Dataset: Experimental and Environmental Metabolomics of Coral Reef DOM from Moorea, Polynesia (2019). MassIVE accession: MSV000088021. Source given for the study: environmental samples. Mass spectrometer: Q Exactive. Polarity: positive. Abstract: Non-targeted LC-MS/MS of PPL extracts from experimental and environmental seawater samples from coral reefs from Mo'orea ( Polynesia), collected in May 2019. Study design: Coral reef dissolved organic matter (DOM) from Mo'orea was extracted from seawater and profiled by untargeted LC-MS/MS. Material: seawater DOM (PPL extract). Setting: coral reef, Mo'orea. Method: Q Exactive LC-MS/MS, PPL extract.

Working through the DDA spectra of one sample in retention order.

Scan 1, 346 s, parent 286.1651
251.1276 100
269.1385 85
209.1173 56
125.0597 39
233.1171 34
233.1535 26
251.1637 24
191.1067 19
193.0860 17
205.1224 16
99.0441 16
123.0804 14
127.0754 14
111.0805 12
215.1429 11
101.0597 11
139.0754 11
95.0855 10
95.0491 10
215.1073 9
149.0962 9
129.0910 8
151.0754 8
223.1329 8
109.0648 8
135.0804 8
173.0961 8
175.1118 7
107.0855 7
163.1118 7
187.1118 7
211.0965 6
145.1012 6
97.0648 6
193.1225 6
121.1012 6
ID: Likely formula C14H20O5 ([M+NH4]+, ion C14H24NO5+).
Possible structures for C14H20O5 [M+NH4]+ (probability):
CC1(C2CCC(C3(C)CCC(=O)O3)O2)CCC(=O)O1: 47%
none of these: 53%
Peak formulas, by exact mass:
269.1385 C14H21O5+ (loss of NH3)
251.1276 C14H19O4+ (loss of H2O + NH3)
233.1171 C14H17O3+ (loss of 2 H2O + NH3)
223.1329 C13H19O3+ (loss of CH5NO2)
215.1073 C14H15O2+ (loss of H9NO3)
211.0965 C11H15O4+ (loss of C3H9NO)
209.1173 C12H17O3+ (loss of C2H7NO2)
205.1224 C13H17O2+ (loss of CH7NO3)
193.1225 C12H17O2+ (loss of C2H7NO3)
193.0860 C11H13O3+ (loss of C3H11NO2)
191.1067 C12H15O2+ (loss of C2H9NO3)
187.1118 C13H15O+ (loss of CH9NO4)
175.1118 C12H15O+
173.0961 C12H13O+
163.1118 C11H15O+
151.0754 C9H11O2+
129.0910 C7H13O2+
111.0805 C7H11O+
109.0648 C7H9O+
107.0855 C8H11+
101.0597 C5H9O2+
99.0441 C5H7O2+
97.0648 C6H9O+
95.0855 C7H11+
95.0491 C6H7O+

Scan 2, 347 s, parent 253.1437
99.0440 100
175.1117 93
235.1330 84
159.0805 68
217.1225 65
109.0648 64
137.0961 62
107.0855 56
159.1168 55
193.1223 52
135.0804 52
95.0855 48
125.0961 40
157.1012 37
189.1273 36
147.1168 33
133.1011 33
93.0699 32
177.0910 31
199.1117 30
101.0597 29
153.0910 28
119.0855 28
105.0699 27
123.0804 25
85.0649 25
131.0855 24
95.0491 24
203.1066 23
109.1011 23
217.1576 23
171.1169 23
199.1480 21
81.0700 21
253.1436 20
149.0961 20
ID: The ion is C14H21O4+.
Peak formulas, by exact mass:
253.1436 C14H21O4+ (precursor)
235.1330 C14H19O3+ (loss of H2O)
217.1225 C14H17O2+ (loss of 2 H2O)
203.1066 C13H15O2+ (loss of CH6O2)
199.1117 C14H15O+ (loss of 3 H2O)
193.1223 C12H17O2+ (loss of C2H4O2)
189.1273 C13H17O+ (loss of CH2O2 + H2O)
177.0910 C11H13O2+ (loss of C3H8O2)
175.1117 C12H15O+ (loss of C2H6O3)
171.1169 C13H15+ (loss of CH6O4)
159.1168 C12H15+ (loss of C2H6O4)
159.0805 C11H11O+ (loss of C3H10O3)
157.1012 C12H13+ (loss of C2H8O4)
147.1168 C11H15+
131.0855 C10H11+
119.0855 C9H11+
109.1011 C8H13+
109.0648 C7H9O+
107.0855 C8H11+
105.0699 C8H9+
101.0597 C5H9O2+
99.0440 C5H7O2+
95.0855 C7H11+
95.0491 C6H7O+
93.0699 C7H9+
85.0649 C5H9O+
81.0700 C6H9+

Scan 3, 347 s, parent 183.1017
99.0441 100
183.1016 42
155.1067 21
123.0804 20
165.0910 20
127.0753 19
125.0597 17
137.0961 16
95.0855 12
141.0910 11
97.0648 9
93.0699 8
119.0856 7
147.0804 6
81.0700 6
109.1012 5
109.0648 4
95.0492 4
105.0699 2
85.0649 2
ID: The ion is C10H15O3+. Possibly formed in the source.
Peak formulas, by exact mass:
183.1016 C10H15O3+ (precursor)
155.1067 C9H15O2+ (loss of CO)
147.0804 C10H11O+ (loss of 2 H2O)
141.0910 C8H13O2+ (loss of C2H2O)
119.0856 C9H11+ (loss of CH2O2 + H2O)
109.1012 C8H13+ (loss of C2H2O3)
109.0648 C7H9O+ (loss of C3H6O2)
99.0441 C5H7O2+ (loss of C5H8O)
97.0648 C6H9O+ (loss of C4H6O2)
95.0855 C7H11+ (loss of C3H4O3)
95.0492 C6H7O+ (loss of C4H8O2)
93.0699 C7H9+ (loss of C3H6O3)
81.0700 C6H9+

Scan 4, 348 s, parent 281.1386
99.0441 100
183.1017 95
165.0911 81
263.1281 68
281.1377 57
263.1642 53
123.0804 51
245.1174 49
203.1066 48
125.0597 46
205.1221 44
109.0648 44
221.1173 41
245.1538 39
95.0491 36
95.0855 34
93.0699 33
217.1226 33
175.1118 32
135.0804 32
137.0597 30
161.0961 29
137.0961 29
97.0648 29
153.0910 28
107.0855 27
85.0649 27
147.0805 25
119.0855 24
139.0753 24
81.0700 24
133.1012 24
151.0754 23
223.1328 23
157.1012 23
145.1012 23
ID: The ion is C15H21O5+.
Peak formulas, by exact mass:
281.1377 C15H21O5+ (precursor)
263.1281 C15H19O4+ (loss of H2O)
245.1174 C15H17O3+ (loss of 2 H2O)
223.1328 C13H19O3+ (loss of C2H2O2)
221.1173 C13H17O3+ (loss of C2H4O2)
217.1226 C14H17O2+ (loss of CH2O2 + H2O)
205.1221 C13H17O2+ (loss of C2H4O3)
203.1066 C13H15O2+ (loss of C2H6O3)
183.1017 C10H15O3+ (loss of C5H6O2)
175.1118 C12H15O+
161.0961 C11H13O+
157.1012 C12H13+
151.0754 C9H11O2+
147.0805 C10H11O+
137.0597 C8H9O2+
119.0855 C9H11+
109.0648 C7H9O+
107.0855 C8H11+
99.0441 C5H7O2+
97.0648 C6H9O+
95.0855 C7H11+
95.0491 C6H7O+
93.0699 C7H9+
85.0649 C5H9O+
81.0700 C6H9+

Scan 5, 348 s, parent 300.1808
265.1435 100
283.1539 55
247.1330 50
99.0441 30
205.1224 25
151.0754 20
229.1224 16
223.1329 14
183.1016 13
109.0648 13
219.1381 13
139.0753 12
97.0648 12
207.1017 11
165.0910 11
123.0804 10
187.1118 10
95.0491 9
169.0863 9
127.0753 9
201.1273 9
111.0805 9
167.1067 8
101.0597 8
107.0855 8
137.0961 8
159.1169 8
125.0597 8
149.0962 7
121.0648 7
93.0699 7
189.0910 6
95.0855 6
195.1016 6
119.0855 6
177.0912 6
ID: Likely formula C15H22O5 ([M+NH4]+, ion C15H26NO5+).
Peak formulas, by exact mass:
283.1539 C15H23O5+ (loss of NH3)
265.1435 C15H21O4+ (loss of H2O + NH3)
247.1330 C15H19O3+ (loss of 2 H2O + NH3)
229.1224 C15H17O2+ (loss of H9NO3)
223.1329 C13H19O3+ (loss of C2H7NO2)
219.1381 C14H19O2+ (loss of CH7NO3)
207.1017 C12H15O3+ (loss of C3H11NO2)
205.1224 C13H17O2+ (loss of C2H9NO3)
201.1273 C14H17O+ (loss of CH9NO4)
195.1016 C11H15O3+
189.0910 C12H13O2+
187.1118 C13H15O+
183.1016 C10H15O3+
169.0863 C9H13O3+
159.1169 C12H15+
151.0754 C9H11O2+
119.0855 C9H11+
111.0805 C7H11O+
109.0648 C7H9O+
107.0855 C8H11+
101.0597 C5H9O2+
99.0441 C5H7O2+
97.0648 C6H9O+
95.0855 C7H11+
95.0491 C6H7O+
93.0699 C7H9+

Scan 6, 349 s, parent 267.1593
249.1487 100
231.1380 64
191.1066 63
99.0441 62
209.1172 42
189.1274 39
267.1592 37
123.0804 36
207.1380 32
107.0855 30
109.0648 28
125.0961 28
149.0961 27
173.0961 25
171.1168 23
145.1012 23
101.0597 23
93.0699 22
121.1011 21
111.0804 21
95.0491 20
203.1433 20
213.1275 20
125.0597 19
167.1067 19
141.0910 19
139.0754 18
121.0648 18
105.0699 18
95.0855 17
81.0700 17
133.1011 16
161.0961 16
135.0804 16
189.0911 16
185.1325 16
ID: The ion is C15H23O4+.
Peak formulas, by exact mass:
267.1592 C15H23O4+ (precursor)
249.1487 C15H21O3+ (loss of H2O)
231.1380 C15H19O2+ (loss of 2 H2O)
213.1275 C15H17O+ (loss of 3 H2O)
209.1172 C12H17O3+ (loss of C3H6O)
207.1380 C13H19O2+ (loss of C2H4O2)
203.1433 C14H19O+ (loss of CH2O2 + H2O)
191.1066 C12H15O2+ (loss of C3H8O2)
189.1274 C13H17O+ (loss of C2H6O3)
189.0911 C12H13O2+ (loss of C3H10O2)
185.1325 C14H17+ (loss of CH6O4)
173.0961 C12H13O+ (loss of C3H10O3)
171.1168 C13H15+ (loss of C2H8O4)
161.0961 C11H13O+
141.0910 C8H13O2+
111.0804 C7H11O+
109.0648 C7H9O+
107.0855 C8H11+
105.0699 C8H9+
101.0597 C5H9O2+
99.0441 C5H7O2+
95.0855 C7H11+
95.0491 C6H7O+
93.0699 C7H9+
81.0700 C6H9+

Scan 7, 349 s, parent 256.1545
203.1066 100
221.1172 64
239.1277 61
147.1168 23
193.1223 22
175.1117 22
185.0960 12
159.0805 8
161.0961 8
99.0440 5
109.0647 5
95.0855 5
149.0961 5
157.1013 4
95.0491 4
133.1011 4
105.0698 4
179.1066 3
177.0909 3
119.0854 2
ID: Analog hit: Ambrosic acid | C=C(C(=O)O)C1CC2(C)C(=O)CCC23OC1CC3C | [M+NH4]+ | delta -26.0157 | -C2H2. Formula C13H18O4, [M+NH4]+. Likely change: C2H2 fewer. The link is tentative.
Peak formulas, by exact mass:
239.1277 C13H19O4+ (loss of NH3)
221.1172 C13H17O3+ (loss of H2O + NH3)
203.1066 C13H15O2+ (loss of 2 H2O + NH3)
193.1223 C12H17O2+ (loss of CH5NO2)
185.0960 C13H13O+ (loss of H9NO3)
177.0909 C11H13O2+ (loss of C2H9NO2)
175.1117 C12H15O+ (loss of CH7NO3)
161.0961 C11H13O+ (loss of C2H9NO3)
159.0805 C11H11O+ (loss of C2H11NO3)
157.1013 C12H13+ (loss of CH9NO4)
147.1168 C11H15+
119.0854 C9H11+
109.0647 C7H9O+
105.0698 C8H9+
99.0440 C5H7O2+

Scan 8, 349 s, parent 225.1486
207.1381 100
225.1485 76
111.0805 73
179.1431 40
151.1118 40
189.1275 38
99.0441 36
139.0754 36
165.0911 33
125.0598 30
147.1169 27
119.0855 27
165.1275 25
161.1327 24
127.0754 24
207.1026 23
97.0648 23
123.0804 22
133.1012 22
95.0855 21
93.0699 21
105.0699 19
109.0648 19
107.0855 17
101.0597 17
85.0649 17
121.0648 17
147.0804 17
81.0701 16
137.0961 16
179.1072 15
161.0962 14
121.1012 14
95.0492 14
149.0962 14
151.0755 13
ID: The ion is C13H21O3+.
Peak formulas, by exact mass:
225.1485 C13H21O3+ (precursor)
207.1381 C13H19O2+ (loss of H2O)
189.1275 C13H17O+ (loss of 2 H2O)
179.1431 C12H19O+ (loss of CH2O2)
179.1072 C11H15O2+ (loss of C2H6O)
165.1275 C11H17O+ (loss of C2H4O2)
161.1327 C12H17+ (loss of CH2O2 + H2O)
161.0962 C11H13O+ (loss of C2H8O2)
151.1118 C10H15O+ (loss of C3H6O2)
151.0755 C9H11O2+ (loss of C4H10O)
147.1169 C11H15+ (loss of C2H6O3)
147.0804 C10H11O+ (loss of C3H10O2)
119.0855 C9H11+
111.0805 C7H11O+
109.0648 C7H9O+
107.0855 C8H11+
105.0699 C8H9+
101.0597 C5H9O2+
99.0441 C5H7O2+
97.0648 C6H9O+
95.0855 C7H11+
95.0492 C6H7O+
93.0699 C7H9+
85.0649 C5H9O+
81.0701 C6H9+

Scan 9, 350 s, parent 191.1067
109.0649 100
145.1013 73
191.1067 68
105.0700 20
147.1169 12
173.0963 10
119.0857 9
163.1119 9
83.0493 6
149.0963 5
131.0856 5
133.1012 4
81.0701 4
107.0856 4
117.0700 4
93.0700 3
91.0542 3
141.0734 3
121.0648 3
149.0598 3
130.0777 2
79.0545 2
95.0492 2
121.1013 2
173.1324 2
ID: The ion is C12H15O2+.
Peak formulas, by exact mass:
191.1067 C12H15O2+ (precursor)
173.0963 C12H13O+ (loss of H2O)
163.1119 C11H15O+ (loss of CO)
147.1169 C11H15+ (loss of CO2)
131.0856 C10H11+ (loss of C2H4O2)
119.0857 C9H11+ (loss of C3H4O2)
109.0649 C7H9O+ (loss of C5H6O)
105.0700 C8H9+ (loss of C4H6O2)
83.0493 C5H7O+
81.0701 C6H9+

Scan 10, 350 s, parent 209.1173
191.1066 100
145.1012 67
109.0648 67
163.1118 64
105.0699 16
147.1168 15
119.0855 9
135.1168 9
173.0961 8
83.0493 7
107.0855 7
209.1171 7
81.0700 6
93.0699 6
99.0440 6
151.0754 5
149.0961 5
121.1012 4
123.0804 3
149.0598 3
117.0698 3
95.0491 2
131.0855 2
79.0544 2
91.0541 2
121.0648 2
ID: The ion is C12H17O3+.
Peak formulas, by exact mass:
209.1171 C12H17O3+ (precursor)
191.1066 C12H15O2+ (loss of H2O)
173.0961 C12H13O+ (loss of 2 H2O)
163.1118 C11H15O+ (loss of CH2O2)
151.0754 C9H11O2+ (loss of C3H6O)
147.1168 C11H15+ (loss of CH2O3)
135.1168 C10H15+ (loss of C2H2O3)
119.0855 C9H11+ (loss of C3H6O3)
109.0648 C7H9O+
107.0855 C8H11+
105.0699 C8H9+
99.0440 C5H7O2+
93.0699 C7H9+
83.0493 C5H7O+
81.0700 C6H9+

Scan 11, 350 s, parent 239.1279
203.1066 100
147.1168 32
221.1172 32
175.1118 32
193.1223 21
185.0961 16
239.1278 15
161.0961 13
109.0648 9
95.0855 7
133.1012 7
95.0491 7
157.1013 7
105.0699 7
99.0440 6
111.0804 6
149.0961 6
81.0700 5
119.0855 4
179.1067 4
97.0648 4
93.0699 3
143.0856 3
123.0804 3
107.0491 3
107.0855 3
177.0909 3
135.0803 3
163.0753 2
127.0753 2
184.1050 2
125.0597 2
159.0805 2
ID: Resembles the [M+H]+ spectrum of 14-Hydroxy-Parthenolide (C=C1C(=O)OC2C1CCC(CO)=CCCC1(C)OC21, m/z 265.1434); the precursor differs by -C2H2. Formula C13H18O4, [M+H]+. Most simply C2H2 fewer, position undetermined. The link is tentative. Possibly an in-source product of 7.
Peak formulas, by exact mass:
239.1278 C13H19O4+ (precursor)
221.1172 C13H17O3+ (loss of H2O)
203.1066 C13H15O2+ (loss of 2 H2O)
193.1223 C12H17O2+ (loss of CH2O2)
185.0961 C13H13O+ (loss of 3 H2O)
179.1067 C11H15O2+ (loss of C2H4O2)
177.0909 C11H13O2+ (loss of C2H6O2)
175.1118 C12H15O+ (loss of CH2O2 + H2O)
163.0753 C10H11O2+ (loss of C3H8O2)
161.0961 C11H13O+ (loss of C2H6O3)
159.0805 C11H11O+ (loss of C2H8O3)
157.1013 C12H13+ (loss of CH6O4)
147.1168 C11H15+ (loss of C2H4O4)
143.0856 C11H11+ (loss of C2H8O4)
119.0855 C9H11+
109.0648 C7H9O+
107.0855 C8H11+
105.0699 C8H9+
97.0648 C6H9O+
93.0699 C7H9+
81.0700 C6H9+

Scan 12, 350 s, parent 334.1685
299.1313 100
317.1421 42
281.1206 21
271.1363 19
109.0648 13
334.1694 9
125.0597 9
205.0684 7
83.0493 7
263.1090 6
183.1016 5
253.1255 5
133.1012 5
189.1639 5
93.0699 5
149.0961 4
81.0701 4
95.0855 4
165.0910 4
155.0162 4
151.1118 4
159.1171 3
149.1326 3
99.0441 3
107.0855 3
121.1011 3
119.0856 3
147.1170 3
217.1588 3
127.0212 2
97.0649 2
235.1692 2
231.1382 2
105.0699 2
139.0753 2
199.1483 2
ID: Likely formula C15H24O5S ([M+NH4]+, ion C15H28NO5S+).
Peak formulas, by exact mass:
334.1694 C15H28NO5S+ (precursor)
317.1421 C15H25O5S+ (loss of NH3)
299.1313 C15H23O4S+ (loss of H2O + NH3)
281.1206 C15H21O3S+ (loss of 2 H2O + NH3)
271.1363 C14H23O3S+ (loss of CH5NO2)
253.1255 C14H21O2S+ (loss of CH7NO3)
205.0684 C12H13OS+
189.1639 C14H21+
183.1016 C10H15O3+
109.0648 C7H9O+
95.0855 C7H11+
93.0699 C7H9+
83.0493 C5H7O+
81.0701 C6H9+

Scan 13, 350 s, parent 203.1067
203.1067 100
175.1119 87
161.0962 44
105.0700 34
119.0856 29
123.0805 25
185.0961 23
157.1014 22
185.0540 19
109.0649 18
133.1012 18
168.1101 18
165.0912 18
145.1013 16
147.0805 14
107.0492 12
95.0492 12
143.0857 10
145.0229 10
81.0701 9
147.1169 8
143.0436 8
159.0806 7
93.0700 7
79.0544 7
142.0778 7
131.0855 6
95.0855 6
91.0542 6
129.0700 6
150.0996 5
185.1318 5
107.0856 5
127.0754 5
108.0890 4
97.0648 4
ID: The ion is C13H15O2+.
Peak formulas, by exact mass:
203.1067 C13H15O2+ (precursor)
185.0961 C13H13O+ (loss of H2O)
175.1119 C12H15O+ (loss of CO)
161.0962 C11H13O+ (loss of C2H2O)
159.0806 C11H11O+ (loss of C2H4O)
157.1014 C12H13+ (loss of CH2O2)
147.1169 C11H15+ (loss of C2O2)
147.0805 C10H11O+ (loss of C3H4O)
143.0857 C11H11+ (loss of C2H4O2)
131.0855 C10H11+ (loss of C3H4O2)
129.0700 C10H9+ (loss of C3H6O2)
119.0856 C9H11+ (loss of C4H4O2)
109.0649 C7H9O+ (loss of C6H6O)
107.0856 C8H11+ (loss of C5H4O2)
107.0492 C7H7O+ (loss of C6H8O)
105.0700 C8H9+ (loss of C5H6O2)
97.0648 C6H9O+
95.0855 C7H11+
95.0492 C6H7O+
93.0700 C7H9+
91.0542 C7H7+
81.0701 C6H9+
79.0544 C6H7+

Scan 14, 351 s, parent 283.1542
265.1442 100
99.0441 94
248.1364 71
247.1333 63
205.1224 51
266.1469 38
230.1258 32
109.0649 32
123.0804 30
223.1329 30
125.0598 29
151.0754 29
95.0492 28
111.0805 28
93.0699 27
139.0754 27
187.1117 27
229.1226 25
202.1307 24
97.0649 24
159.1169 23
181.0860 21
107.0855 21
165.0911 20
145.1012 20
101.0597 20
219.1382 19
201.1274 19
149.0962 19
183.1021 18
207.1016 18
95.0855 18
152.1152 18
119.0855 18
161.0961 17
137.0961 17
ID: The ion is C15H23O5+. Another ion of the same compound would help confirm this.
Peak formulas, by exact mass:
265.1442 C15H21O4+ (loss of H2O)
247.1333 C15H19O3+ (loss of 2 H2O)
229.1226 C15H17O2+ (loss of 3 H2O)
223.1329 C13H19O3+ (loss of C2H4O2)
219.1382 C14H19O2+ (loss of CH2O2 + H2O)
207.1016 C12H15O3+ (loss of C3H8O2)
205.1224 C13H17O2+ (loss of C2H6O3)
201.1274 C14H17O+ (loss of CH6O4)
187.1117 C13H15O+ (loss of C2H8O4)
183.1021 C10H15O3+
181.0860 C10H13O3+
161.0961 C11H13O+
159.1169 C12H15+
151.0754 C9H11O2+
119.0855 C9H11+
111.0805 C7H11O+
109.0649 C7H9O+
107.0855 C8H11+
101.0597 C5H9O2+
99.0441 C5H7O2+
97.0649 C6H9O+
95.0855 C7H11+
95.0492 C6H7O+
93.0699 C7H9+

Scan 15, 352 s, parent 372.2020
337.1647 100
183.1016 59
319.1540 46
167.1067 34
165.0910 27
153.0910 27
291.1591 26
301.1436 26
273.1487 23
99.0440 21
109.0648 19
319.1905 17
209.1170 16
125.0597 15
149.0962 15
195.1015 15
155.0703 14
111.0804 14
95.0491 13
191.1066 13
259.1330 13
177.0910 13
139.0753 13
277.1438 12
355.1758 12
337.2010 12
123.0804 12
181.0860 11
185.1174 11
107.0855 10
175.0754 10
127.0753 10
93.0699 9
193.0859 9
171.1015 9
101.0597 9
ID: Likely formula C18H26O7 ([M+NH4]+, ion C18H30NO7+).
Peak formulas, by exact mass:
355.1758 C18H27O7+ (loss of NH3)
337.1647 C18H25O6+ (loss of H2O + NH3)
319.1540 C18H23O5+ (loss of 2 H2O + NH3)
301.1436 C18H21O4+ (loss of H9NO3)
291.1591 C17H23O4+ (loss of CH7NO3)
277.1438 C16H21O4+ (loss of C2H9NO3)
273.1487 C17H21O3+ (loss of CH9NO4)
259.1330 C16H19O3+
209.1170 C12H17O3+
195.1015 C11H15O3+
193.0859 C11H13O3+
191.1066 C12H15O2+
185.1174 C10H17O3+
183.1016 C10H15O3+
181.0860 C10H13O3+
177.0910 C11H13O2+
175.0754 C11H11O2+
171.1015 C9H15O3+
155.0703 C8H11O3+
111.0804 C7H11O+
109.0648 C7H9O+
107.0855 C8H11+
101.0597 C5H9O2+
99.0440 C5H7O2+
95.0491 C6H7O+
93.0699 C7H9+

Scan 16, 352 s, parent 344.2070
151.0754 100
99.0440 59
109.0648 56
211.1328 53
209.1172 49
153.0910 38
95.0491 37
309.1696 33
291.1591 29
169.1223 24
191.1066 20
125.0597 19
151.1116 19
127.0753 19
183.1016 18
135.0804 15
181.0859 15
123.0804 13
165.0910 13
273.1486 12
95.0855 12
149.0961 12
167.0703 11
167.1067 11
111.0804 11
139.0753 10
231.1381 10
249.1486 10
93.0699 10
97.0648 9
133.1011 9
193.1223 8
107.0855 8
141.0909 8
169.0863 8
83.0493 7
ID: Likely formula C17H26O6 ([M+NH4]+, ion C17H30NO6+).
Peak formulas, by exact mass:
309.1696 C17H25O5+ (loss of H2O + NH3)
291.1591 C17H23O4+ (loss of 2 H2O + NH3)
273.1486 C17H21O3+ (loss of H9NO3)
249.1486 C15H21O3+ (loss of C2H9NO3)
231.1381 C15H19O2+
211.1328 C12H19O3+
209.1172 C12H17O3+
193.1223 C12H17O2+
183.1016 C10H15O3+
181.0859 C10H13O3+
169.1223 C10H17O2+
169.0863 C9H13O3+
167.0703 C9H11O3+
151.1116 C10H15O+
151.0754 C9H11O2+
141.0909 C8H13O2+
111.0804 C7H11O+
109.0648 C7H9O+
107.0855 C8H11+
99.0440 C5H7O2+
97.0648 C6H9O+
95.0855 C7H11+
95.0491 C6H7O+
93.0699 C7H9+
83.0493 C5H7O+

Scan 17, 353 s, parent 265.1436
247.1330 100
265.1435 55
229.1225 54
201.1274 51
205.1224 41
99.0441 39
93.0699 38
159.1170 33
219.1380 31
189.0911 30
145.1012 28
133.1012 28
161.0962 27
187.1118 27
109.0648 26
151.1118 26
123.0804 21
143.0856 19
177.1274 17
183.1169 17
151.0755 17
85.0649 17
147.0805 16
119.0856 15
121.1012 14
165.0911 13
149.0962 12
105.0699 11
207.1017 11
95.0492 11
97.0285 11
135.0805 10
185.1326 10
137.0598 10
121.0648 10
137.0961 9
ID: The ion is C15H21O4+.
Peak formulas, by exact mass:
265.1435 C15H21O4+ (precursor)
247.1330 C15H19O3+ (loss of H2O)
229.1225 C15H17O2+ (loss of 2 H2O)
219.1380 C14H19O2+ (loss of CH2O2)
207.1017 C12H15O3+ (loss of C3H6O)
205.1224 C13H17O2+ (loss of C2H4O2)
201.1274 C14H17O+ (loss of CH2O2 + H2O)
189.0911 C12H13O2+ (loss of C3H8O2)
187.1118 C13H15O+ (loss of C2H6O3)
185.1326 C14H17+ (loss of CH4O4)
183.1169 C14H15+ (loss of CH6O4)
177.1274 C12H17O+ (loss of C3H4O3)
161.0962 C11H13O+
159.1170 C12H15+
151.1118 C10H15O+
151.0755 C9H11O2+
147.0805 C10H11O+
143.0856 C11H11+
137.0598 C8H9O2+
119.0856 C9H11+
109.0648 C7H9O+
105.0699 C8H9+
99.0441 C5H7O2+
97.0285 C5H5O2+
95.0492 C6H7O+
93.0699 C7H9+
85.0649 C5H9O+

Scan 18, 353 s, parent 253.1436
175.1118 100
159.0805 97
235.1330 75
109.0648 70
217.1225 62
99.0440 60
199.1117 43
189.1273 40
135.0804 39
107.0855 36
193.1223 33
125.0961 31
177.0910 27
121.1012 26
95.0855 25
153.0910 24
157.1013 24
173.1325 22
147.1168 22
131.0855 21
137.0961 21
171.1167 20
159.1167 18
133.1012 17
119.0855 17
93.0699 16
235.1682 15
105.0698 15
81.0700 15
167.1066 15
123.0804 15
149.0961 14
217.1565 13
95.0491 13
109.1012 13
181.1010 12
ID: The ion is C14H21O4+.
Peak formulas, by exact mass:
235.1330 C14H19O3+ (loss of H2O)
217.1225 C14H17O2+ (loss of 2 H2O)
199.1117 C14H15O+ (loss of 3 H2O)
193.1223 C12H17O2+ (loss of C2H4O2)
189.1273 C13H17O+ (loss of CH2O2 + H2O)
181.1010 C14H13+ (loss of H8O4)
177.0910 C11H13O2+ (loss of C3H8O2)
175.1118 C12H15O+ (loss of C2H6O3)
173.1325 C13H17+ (loss of CH4O4)
171.1167 C13H15+ (loss of CH6O4)
159.1167 C12H15+ (loss of C2H6O4)
159.0805 C11H11O+ (loss of C3H10O3)
157.1013 C12H13+ (loss of C2H8O4)
147.1168 C11H15+
131.0855 C10H11+
119.0855 C9H11+
109.1012 C8H13+
109.0648 C7H9O+
107.0855 C8H11+
105.0698 C8H9+
99.0440 C5H7O2+
95.0855 C7H11+
95.0491 C6H7O+
93.0699 C7H9+
81.0700 C6H9+
